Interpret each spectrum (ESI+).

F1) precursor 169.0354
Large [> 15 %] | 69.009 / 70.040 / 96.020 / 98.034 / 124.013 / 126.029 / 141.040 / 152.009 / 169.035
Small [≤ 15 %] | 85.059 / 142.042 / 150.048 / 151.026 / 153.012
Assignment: Level 2: Uric acid | C5H4N4O3 | [M+H]+ | O=c1[nH]c(=O)c2[nH]c(=O)[nH]c2[nH]1. Observed at 0.3 min.
Peaks:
m/z 96.020 C3H2N3O+
m/z 98.034 C3H4N3O+
m/z 126.029 C4H4N3O2+
m/z 141.040 C4H5N4O2+
m/z 169.035 C5H5N4O3+ precursor

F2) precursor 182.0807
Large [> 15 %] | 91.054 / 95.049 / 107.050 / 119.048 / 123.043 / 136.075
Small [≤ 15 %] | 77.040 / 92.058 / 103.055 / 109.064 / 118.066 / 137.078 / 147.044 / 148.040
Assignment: [M+H]+ of Tyrosine (C9H11NO3); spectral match. NC(Cc1ccc(O)cc1)C(=O)O Ambiguous: 3-Hydroxyphenylalanine (NC(Cc1cccc(O)c1)C(=O)O) fits too. Belongs to Carboxylic acids and derivatives. Observed at 0.3 min.
Peaks:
m/z 91.054 C7H7+
m/z 95.049 C6H7O+
m/z 109.064 C7H9O+
m/z 119.048 C8H7O+
m/z 123.043 C7H7O2+
m/z 136.075 C8H10NO+
m/z 147.044 C9H7O2+

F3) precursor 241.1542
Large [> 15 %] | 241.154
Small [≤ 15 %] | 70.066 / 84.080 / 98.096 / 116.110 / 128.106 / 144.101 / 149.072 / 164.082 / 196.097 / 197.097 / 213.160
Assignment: The ion is C12H21N2O3+. Estimated probability 0.95. Observed at 0.3 min.
Peaks:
m/z 84.080 C5H10N+
m/z 98.096 C6H12N+
m/z 128.106 C7H14NO+
m/z 144.101 C7H14NO2+
m/z 196.097 C10H14NO3+
m/z 213.160 C11H21N2O2+
m/z 241.154 C12H21N2O3+ precursor

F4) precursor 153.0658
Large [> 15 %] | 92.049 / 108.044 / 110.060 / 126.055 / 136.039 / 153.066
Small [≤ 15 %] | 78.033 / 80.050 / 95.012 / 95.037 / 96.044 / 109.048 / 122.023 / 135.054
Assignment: C7H8N2O2, seen as [M+H]+; assigned to N1-Methyl-2-pyridone-5-carboxamide, Cn1cc(C(N)=O)ccc1=O. Likely class: Pyridines and derivatives. Estimated probability 0.97. Observed at 0.4 min.
Ranked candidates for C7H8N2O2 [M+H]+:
N1-Methyl-2-pyridone-5-carboxamide, Cn1cc(C(N)=O)ccc1=O: 97%
something else: 3%
Peaks:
m/z 78.033 C5H4N+
m/z 80.050 C5H6N+
m/z 92.049 C6H6N+
m/z 95.012 C5H3O2+
m/z 96.044 C5H6NO+
m/z 108.044 C6H6NO+
m/z 110.060 C6H8NO+
m/z 122.023 C6H4NO2+
m/z 126.055 C6H8NO2+
m/z 135.054 C7H7N2O+
m/z 136.039 C7H6NO2+
m/z 153.066 C7H9N2O2+ precursor

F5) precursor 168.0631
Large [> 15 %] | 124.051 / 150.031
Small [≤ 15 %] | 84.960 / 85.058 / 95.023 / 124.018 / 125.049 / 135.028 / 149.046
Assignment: Unassigned. Observed at 0.4 min.

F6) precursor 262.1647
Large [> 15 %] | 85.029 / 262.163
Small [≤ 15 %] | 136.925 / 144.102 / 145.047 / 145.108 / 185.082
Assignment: [M+H]+ of CAR 5:0;O, C12H23NO5 (rule-based lipid annotation). Observed at 0.4 min.
Peaks:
m/z 85.029 C4H5O2+
m/z 144.102 C7H14NO2+
m/z 262.163 C12H24NO5+ precursor

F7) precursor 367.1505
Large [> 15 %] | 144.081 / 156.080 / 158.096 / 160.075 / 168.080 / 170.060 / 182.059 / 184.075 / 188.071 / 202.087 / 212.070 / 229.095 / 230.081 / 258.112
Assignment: Level 3: C17H22N2O7 | [M+H]+ | 1-beta-D-Glucopyranosyl-L-tryptophan or isomer | NC(Cc1cn(C2OC(CO)C(O)C(O)C2O)c2ccccc12)C(=O)O. Compound class: Nucleoside and nucleotide analogues. Observed at 0.5 min.
Peaks:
m/z 144.081 C10H10N+
m/z 156.080 C11H10N+
m/z 158.096 C11H12N+
m/z 160.075 C10H10NO+
m/z 168.080 C12H10N+
m/z 170.060 C11H8NO+
m/z 182.059 C12H8NO+
m/z 184.075 C12H10NO+
m/z 188.071 C11H10NO2+
m/z 202.087 C12H12NO2+
m/z 229.095 C10H15NO5+•
m/z 230.081 C13H12NO3+
m/z 258.112 C15H16NO3+

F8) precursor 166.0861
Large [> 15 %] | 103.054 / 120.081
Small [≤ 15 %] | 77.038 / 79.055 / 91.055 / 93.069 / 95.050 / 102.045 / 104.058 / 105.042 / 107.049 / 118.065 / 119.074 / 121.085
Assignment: Phenylalanine, C9H11NO2, [M+H]+, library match (level 2). SMILES c1ccc(CC(N)C(=O)O)cc1. Compound class: Carboxylic acids and derivatives. Observed at 0.5 min.
Peaks:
m/z 79.055 C6H7+
m/z 91.055 C7H7+ benzyl/tropylium
m/z 95.050 C6H7O+
m/z 103.054 C8H7+
m/z 107.049 C7H7O+
m/z 118.065 C8H8N+
m/z 120.081 C8H10N+ phenylalanine immonium

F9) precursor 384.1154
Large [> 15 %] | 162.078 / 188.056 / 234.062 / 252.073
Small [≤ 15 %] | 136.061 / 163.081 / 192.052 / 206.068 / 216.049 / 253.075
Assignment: Putatively S-N6-succinyladenosine (C14H17N5O8, [M+H]+): O=C(O)CC(Nc1ncnc2c1ncn2C1OC(CO)C(O)C1O)C(=O)O. Observed at 0.7 min.
Peaks:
m/z 162.078 C7H8N5+
m/z 188.056 C8H6N5O+
m/z 192.052 C7H6N5O2+
m/z 216.049 C8H10NO6+
m/z 234.062 C9H8N5O3+
m/z 252.073 C9H10N5O4+

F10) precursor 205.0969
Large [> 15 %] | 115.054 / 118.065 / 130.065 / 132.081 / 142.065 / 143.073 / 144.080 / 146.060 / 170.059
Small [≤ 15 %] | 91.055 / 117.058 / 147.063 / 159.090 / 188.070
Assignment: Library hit: Tryptophan; C11H12N2O2; [M+H]+; c1(CC(N)C(=O)O)c[nH]c2ccccc12. (Indoles and derivatives). Observed at 1.0 min.
Peaks:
m/z 91.055 C7H7+
m/z 115.054 C9H7+
m/z 117.058 C8H7N+•
m/z 118.065 C8H8N+
m/z 130.065 C9H8N+ indolylmethyl (quinolinium)
m/z 132.081 C9H10N+
m/z 142.065 C10H8N+
m/z 143.073 C10H9N+•
m/z 144.080 C10H10N+
m/z 146.060 C9H8NO+
m/z 170.059 C11H8NO+
m/z 188.070 C11H10NO2+

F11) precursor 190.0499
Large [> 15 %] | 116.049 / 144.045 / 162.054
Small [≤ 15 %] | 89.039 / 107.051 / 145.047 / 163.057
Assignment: Kynurenic acid, C10H7NO3, [M+H]+, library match (level 2). SMILES O=C(O)c1cc(O)c2ccccc2n1 Alternative with the same formula: 1-oxo-1,2-dihydroisoquinoline-3-carboxylic acid (O=C(O)c1cc2ccccc2c(=O)[nH]1). Observed at 1.4 min.
Peaks:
m/z 89.039 C7H5+
m/z 116.049 C8H6N+
m/z 144.045 C9H6NO+
m/z 162.054 C9H8NO2+

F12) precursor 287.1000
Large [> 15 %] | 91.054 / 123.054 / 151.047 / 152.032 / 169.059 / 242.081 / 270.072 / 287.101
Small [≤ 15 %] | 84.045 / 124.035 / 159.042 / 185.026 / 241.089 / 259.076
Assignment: C13H16N2O4, seen as [M+Na]+; assigned to Phenylacetylglutamine, NC(=O)CCC(NC(=O)Cc1ccccc1)C(=O)O. Likely class: Carboxylic acids and derivatives. Estimated probability 0.95. Observed at 2.0 min.
Ranked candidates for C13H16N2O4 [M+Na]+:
Phenylacetylglutamine, NC(=O)CCC(NC(=O)Cc1ccccc1)C(=O)O: 95%
something else: 5%
Peaks:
m/z 84.045 C4H6NO+
m/z 91.054 C7H7+ benzyl/tropylium
m/z 123.054 C4H8N2NaO+
m/z 151.047 C5H8N2NaO2+
m/z 152.032 C5H7NNaO3+
m/z 159.042 C8H8NaO2+
m/z 169.059 C5H10N2NaO3+
m/z 287.101 C13H16N2NaO4+ precursor

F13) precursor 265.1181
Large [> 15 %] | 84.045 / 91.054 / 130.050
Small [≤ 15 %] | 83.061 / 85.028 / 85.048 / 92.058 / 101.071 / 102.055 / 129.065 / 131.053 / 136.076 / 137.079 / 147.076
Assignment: [M+H]+, C13H16N2O4, NC(=O)CCC(NC(=O)Cc1ccccc1)C(=O)O, Phenylacetylglutamine [level 2]. Observed at 2.0 min.
Peaks:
m/z 83.061 C4H7N2+
m/z 84.045 C4H6NO+
m/z 91.054 C7H7+ benzyl/tropylium
m/z 101.071 C4H9N2O+
m/z 102.055 C4H8NO2+
m/z 129.065 C5H9N2O2+
m/z 130.050 C5H8NO3+
m/z 136.076 C8H10NO+
m/z 147.076 C5H11N2O3+

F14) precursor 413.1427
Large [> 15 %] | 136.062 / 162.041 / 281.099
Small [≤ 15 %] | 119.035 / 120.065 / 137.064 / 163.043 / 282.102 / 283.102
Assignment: Putatively N6-Threonylcarbamoyladenosine (C15H20N6O8, [M+H]+): CC(O)C(NC(=O)Nc1ncnc2c1ncn2C1OC(CO)C(O)C1O)C(=O)O. (Nucleosides, nucleotides, and analogues > Purine nucleosides). Observed at 2.3 min.
Peaks:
m/z 120.065 C4H10NO3+
m/z 136.062 C5H6N5+ protonated adenine
m/z 162.041 C6H4N5O+
m/z 281.099 C10H13N6O4+

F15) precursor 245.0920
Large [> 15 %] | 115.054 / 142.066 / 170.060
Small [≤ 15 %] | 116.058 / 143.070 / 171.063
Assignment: C13H13N2O3+; most likely C13H12N2O3 as [M+H]+. No structure assigned. Likely class: Carboxylic acids and derivatives. Estimated probability 1.00. Observed at 3.4 min.
Ranked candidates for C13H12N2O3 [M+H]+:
Indolyl-3-acryloylglycine, O=C(O)CNC(=O)C=Cc1c[nH]c2ccccc12: 30%
2-[3-(1H-indol-2-yl)prop-2-enoylamino]acetic acid, O=C(O)CNC(=O)C=Cc1cc2ccccc2[nH]1: 18%
something else: 52%
Peaks:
m/z 115.054 C9H7+
m/z 142.066 C10H8N+
m/z 170.060 C11H8NO+

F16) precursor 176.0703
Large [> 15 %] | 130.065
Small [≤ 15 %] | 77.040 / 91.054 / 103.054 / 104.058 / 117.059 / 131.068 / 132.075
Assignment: C10H10NO2+; most likely C10H9NO2 as [M+H]+. No structure assigned. Likely class: Indoles and derivatives. Estimated probability 1.00. Observed at 3.5 min.
Ranked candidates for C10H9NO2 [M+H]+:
Indole-3-acetic acid, O=C(O)Cc1c[nH]c2ccccc12: 35%
something else: 65%
Peaks:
m/z 103.054 C8H7+
m/z 130.065 C9H8N+

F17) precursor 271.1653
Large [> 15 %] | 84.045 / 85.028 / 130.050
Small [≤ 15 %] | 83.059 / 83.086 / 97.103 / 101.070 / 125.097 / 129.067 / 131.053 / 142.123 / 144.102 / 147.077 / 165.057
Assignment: C13H23N2O4+; most likely C13H22N2O4 as [M+H]+. No structure assigned. Likely class: Carboxylic acids and derivatives. Estimated probability 0.93. Observed at 3.5 min.
Peaks:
m/z 83.086 C6H11+
m/z 84.045 C4H6NO+
m/z 85.028 C4H5O2+
m/z 101.070 C4H9N2O+
m/z 125.097 C8H13O+
m/z 130.050 C5H8NO3+
m/z 142.123 C8H16NO+
m/z 144.102 C7H14NO2+
m/z 147.077 C5H11N2O3+

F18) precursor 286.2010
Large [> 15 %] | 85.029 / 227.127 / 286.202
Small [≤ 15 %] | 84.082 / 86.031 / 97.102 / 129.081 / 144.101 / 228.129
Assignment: The ion is C15H28NO4+. Estimated probability 1.00. Observed at 3.7 min.
Peaks:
m/z 85.029 C4H5O2+
m/z 144.101 C7H14NO2+
m/z 227.127 C12H19O4+
m/z 286.202 C15H28NO4+ precursor

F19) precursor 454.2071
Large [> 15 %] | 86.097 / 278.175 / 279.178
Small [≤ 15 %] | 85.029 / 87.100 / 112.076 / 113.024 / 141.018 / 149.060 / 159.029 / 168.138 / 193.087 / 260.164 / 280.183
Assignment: C22H32NO9+; most likely C22H31NO9 as [M+H]+. No structure assigned. Likely class: Organooxygen compounds. Estimated probability 0.99. Observed at 3.8 min.
Ranked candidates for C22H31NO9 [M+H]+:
O=C(O)C1OC(Oc2cc(CCCCC(=O)N3CCCCC3)ccc2O)C(O)C(O)C1O (in silico): 12%
O=C(O)C1OC(Oc2ccc(CCCCC(=O)N3CCCCC3)cc2O)C(O)C(O)C1O (in silico): 10%
something else: 78%
Peaks:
m/z 86.097 C5H12N+
m/z 141.018 C6H5O4+
m/z 149.060 C9H9O2+
m/z 168.138 C10H18NO+
m/z 193.087 C11H13O3+
m/z 278.175 C16H24NO3+

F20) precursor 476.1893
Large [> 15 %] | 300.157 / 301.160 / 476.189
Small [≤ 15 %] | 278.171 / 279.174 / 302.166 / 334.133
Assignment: C22H31NNaO9+; most likely C22H31NO9 as [M+Na]+. No structure assigned. Likely class: Organooxygen compounds. This ion alone may not settle the call. Estimated probability 0.92. Observed at 3.8 min.
Peaks:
m/z 300.157 C16H23NNaO3+
m/z 476.189 C22H31NNaO9+ precursor

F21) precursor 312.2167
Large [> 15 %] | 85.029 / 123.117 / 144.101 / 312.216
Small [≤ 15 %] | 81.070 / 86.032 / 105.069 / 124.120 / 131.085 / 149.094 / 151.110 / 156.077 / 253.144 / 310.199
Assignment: Level 3: CAR 10:2 | C17H29NO4 | [M+H]+. Observed at 4.0 min.
Peaks:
m/z 81.070 C6H9+
m/z 85.029 C4H5O2+
m/z 123.117 C9H15+
m/z 144.101 C7H14NO2+
m/z 253.144 C14H21O4+
m/z 312.216 C17H30NO4+ precursor

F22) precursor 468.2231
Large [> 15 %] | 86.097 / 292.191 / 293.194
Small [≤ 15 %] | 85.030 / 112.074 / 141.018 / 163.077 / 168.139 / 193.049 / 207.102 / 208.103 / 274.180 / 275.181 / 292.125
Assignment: C23H34NO9+; most likely C23H33NO9 as [M+H]+. No structure assigned. Estimated probability 0.92. Observed at 4.0 min.
Ranked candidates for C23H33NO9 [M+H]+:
COc1cc(CCCCC(=O)N2CCCCC2)ccc1OC1OC(C(=O)O)C(O)C(O)C1O (in silico): 20%
something else: 80%
Peaks:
m/z 86.097 C5H12N+
m/z 168.139 C10H18NO+
m/z 207.102 C12H15O3+
m/z 274.180 C17H24NO2+
m/z 292.191 C17H26NO3+

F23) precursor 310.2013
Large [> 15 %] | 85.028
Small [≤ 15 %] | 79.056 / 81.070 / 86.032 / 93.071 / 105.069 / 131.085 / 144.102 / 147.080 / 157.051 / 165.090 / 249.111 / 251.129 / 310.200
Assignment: acylcarnitine; CAR 10:3; C17H27NO4; [M+H]+. Observed at 4.0 min.
Peaks:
m/z 81.070 C6H9+
m/z 85.028 C4H5O2+
m/z 93.071 C7H9+
m/z 105.069 C8H9+
m/z 144.102 C7H14NO2+
m/z 147.080 C10H11O+
m/z 165.090 C10H13O2+
m/z 310.200 C17H28NO4+ precursor

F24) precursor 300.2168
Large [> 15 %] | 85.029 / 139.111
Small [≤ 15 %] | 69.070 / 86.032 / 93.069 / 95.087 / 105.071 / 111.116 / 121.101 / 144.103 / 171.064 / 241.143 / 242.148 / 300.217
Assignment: Lipid: CAR 9:1 (C16H29NO4, [M+H]+). Observed at 4.0 min.
Peaks:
m/z 85.029 C4H5O2+
m/z 111.116 C8H15+
m/z 139.111 C9H15O+
m/z 144.103 C7H14NO2+
m/z 241.143 C13H21O4+
m/z 300.217 C16H30NO4+ precursor

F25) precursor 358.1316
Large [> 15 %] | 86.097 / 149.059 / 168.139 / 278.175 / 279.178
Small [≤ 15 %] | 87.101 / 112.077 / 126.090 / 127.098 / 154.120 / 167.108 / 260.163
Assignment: C16H24NO6S+; most likely C16H23NO6S as [M+H]+. No structure assigned. Estimated probability 0.97. Observed at 4.0 min.
Ranked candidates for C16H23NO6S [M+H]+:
Desmethyltetrahydropiperine sulfate, O=C(CCCCc1ccc(O)c(OS(=O)(=O)O)c1)N1CCCCC1: 42%
O=C(CCCCc1ccc(OS(=O)(=O)O)c(O)c1)N1CCCCC1 (in silico): 7%
something else: 51%
Peaks:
m/z 86.097 C5H12N+
m/z 149.059 C9H9O2+
m/z 168.139 C10H18NO+
m/z 278.175 C16H24NO3+

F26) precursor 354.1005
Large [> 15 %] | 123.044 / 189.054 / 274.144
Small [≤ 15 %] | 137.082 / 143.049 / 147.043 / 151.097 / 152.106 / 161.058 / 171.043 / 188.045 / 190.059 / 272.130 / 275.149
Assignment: C16H20NO6S+; most likely C16H19NO6S as [M+H]+. No structure assigned. Estimated probability 1.00. Observed at 4.1 min.
Ranked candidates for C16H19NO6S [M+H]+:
O=C(C=CC=Cc1ccc(O)c(OS(=O)(=O)O)c1)N1CCCCC1 (in silico): 8%
O=C(C=CC=Cc1ccc(OS(=O)(=O)O)c(O)c1)N1CCCCC1 (in silico): 7%
something else: 85%
Peaks:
m/z 123.044 C7H7O2+
m/z 143.049 C10H7O+
m/z 152.106 C9H14NO+
m/z 171.043 C11H7O2+
m/z 189.054 C11H9O3+
m/z 274.144 C16H20NO3+

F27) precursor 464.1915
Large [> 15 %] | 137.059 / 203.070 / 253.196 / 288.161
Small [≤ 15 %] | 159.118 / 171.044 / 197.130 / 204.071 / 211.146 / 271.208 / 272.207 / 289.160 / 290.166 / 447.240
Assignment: C23H30NO9+; most likely C23H29NO9 as [M+H]+. No structure assigned. Likely class: Organooxygen compounds. Estimated probability 0.93. Observed at 4.1 min.
Ranked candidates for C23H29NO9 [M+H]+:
COc1cc(C=CC=CC(=O)N2CCCCC2)ccc1OC1OC(C(=O)O)C(O)C(O)C1O (in silico): 20%
something else: 80%
Peaks:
m/z 137.059 C8H9O2+
m/z 171.044 C11H7O2+
m/z 203.070 C12H11O3+
m/z 253.196 C19H25+
m/z 288.161 C17H22NO3+

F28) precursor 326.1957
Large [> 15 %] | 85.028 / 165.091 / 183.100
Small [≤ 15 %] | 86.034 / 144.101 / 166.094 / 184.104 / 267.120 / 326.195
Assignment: Lipid: CAR 10:3;O (C17H27NO5, [M+H]+). Observed at 4.3 min.
Peaks:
m/z 85.028 C4H5O2+
m/z 165.091 C10H13O2+
m/z 326.195 C17H28NO5+ precursor

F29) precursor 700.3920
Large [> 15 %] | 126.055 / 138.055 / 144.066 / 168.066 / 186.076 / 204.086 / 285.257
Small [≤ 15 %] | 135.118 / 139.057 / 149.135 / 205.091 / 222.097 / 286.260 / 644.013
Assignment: C35H58NO13+; most likely C35H57NO13 as [M+H]+. No structure assigned. Likely class: Steroids and steroid derivatives. Estimated probability 0.91. Observed at 4.3 min.
Peaks:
m/z 126.055 C6H8NO2+
m/z 135.118 C10H15+
m/z 138.055 C7H8NO2+
m/z 144.066 C6H10NO3+
m/z 168.066 C8H10NO3+
m/z 186.076 C8H12NO4+
m/z 204.086 C8H14NO5+
m/z 222.097 C8H16NO6+
m/z 285.257 C21H33+

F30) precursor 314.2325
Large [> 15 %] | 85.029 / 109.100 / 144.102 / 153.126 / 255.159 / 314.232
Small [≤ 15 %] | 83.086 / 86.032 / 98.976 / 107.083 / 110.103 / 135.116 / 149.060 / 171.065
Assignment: Level 3: CAR 10:1 | C17H31NO4 | [M+H]+. Observed at 4.4 min.
Peaks:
m/z 83.086 C6H11+
m/z 85.029 C4H5O2+
m/z 109.100 C8H13+
m/z 135.116 C10H15+
m/z 144.102 C7H14NO2+
m/z 149.060 C9H9O2+
m/z 171.065 C8H11O4+
m/z 255.159 C14H23O4+
m/z 314.232 C17H32NO4+ precursor

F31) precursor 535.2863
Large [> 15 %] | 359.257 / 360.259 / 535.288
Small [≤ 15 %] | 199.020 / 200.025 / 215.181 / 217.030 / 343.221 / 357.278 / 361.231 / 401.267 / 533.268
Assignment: C27H44NaO9+; most likely C27H44O9 as [M+Na]+. No structure assigned. Likely class: Steroids and steroid derivatives. Estimated probability 0.97. Observed at 4.8 min.
Ranked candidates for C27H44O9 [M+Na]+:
Pregnanetriol 3a-O-b-glucuronide, CC(O)C1(O)CCC2C3CCC4CC(OC5OC(C(=O)O)C(O)C(O)C5O)CCC4(C)C3CCC21C: 9%
CC(O)C1CCC2C3CC(O)C4CC(OC5OC(C(=O)O)C(O)C(O)C5O)CCC4(C)C3CCC12C: 4%
something else: 87%
Peaks:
m/z 199.020 C6H8NaO6+
m/z 535.288 C27H44NaO9+ precursor

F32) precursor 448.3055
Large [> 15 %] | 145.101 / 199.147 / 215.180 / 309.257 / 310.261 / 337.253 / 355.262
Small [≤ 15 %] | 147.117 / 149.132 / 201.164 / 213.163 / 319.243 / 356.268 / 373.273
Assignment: The ion is C26H42NO5+. Likely class: Steroids and steroid derivatives. Estimated probability 1.00. Observed at 5.1 min.
Peaks:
m/z 145.101 C11H13+
m/z 147.117 C11H15+
m/z 149.132 C11H17+
m/z 199.147 C15H19+
m/z 201.164 C15H21+
m/z 213.163 C16H21+
m/z 215.180 C16H23+
m/z 309.257 C23H33+
m/z 319.243 C24H31+
m/z 337.253 C24H33O+
m/z 355.262 C24H35O2+
m/z 373.273 C24H37O3+

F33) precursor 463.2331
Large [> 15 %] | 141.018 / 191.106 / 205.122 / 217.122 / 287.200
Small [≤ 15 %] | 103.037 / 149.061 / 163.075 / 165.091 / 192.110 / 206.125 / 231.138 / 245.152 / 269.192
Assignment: The ion is C25H35O8+. Estimated probability 0.98. Observed at 5.5 min.
Peaks:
m/z 141.018 C6H5O4+
m/z 149.061 C9H9O2+
m/z 163.075 C10H11O2+
m/z 165.091 C10H13O2+
m/z 191.106 C12H15O2+
m/z 205.122 C13H17O2+
m/z 217.122 C14H17O2+
m/z 231.138 C15H19O2+
m/z 245.152 C16H21O2+
m/z 287.200 C19H27O2+

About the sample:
Organism or sample type: Homo sapiens
Mass spectrometer: maXis
Study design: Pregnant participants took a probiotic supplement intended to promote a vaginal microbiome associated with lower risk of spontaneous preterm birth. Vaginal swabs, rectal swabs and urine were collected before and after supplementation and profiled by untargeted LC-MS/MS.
Treatment: before probiotic supplement
Method: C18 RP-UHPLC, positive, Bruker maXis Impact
Material: urine
Clinical group: pregnant
Study: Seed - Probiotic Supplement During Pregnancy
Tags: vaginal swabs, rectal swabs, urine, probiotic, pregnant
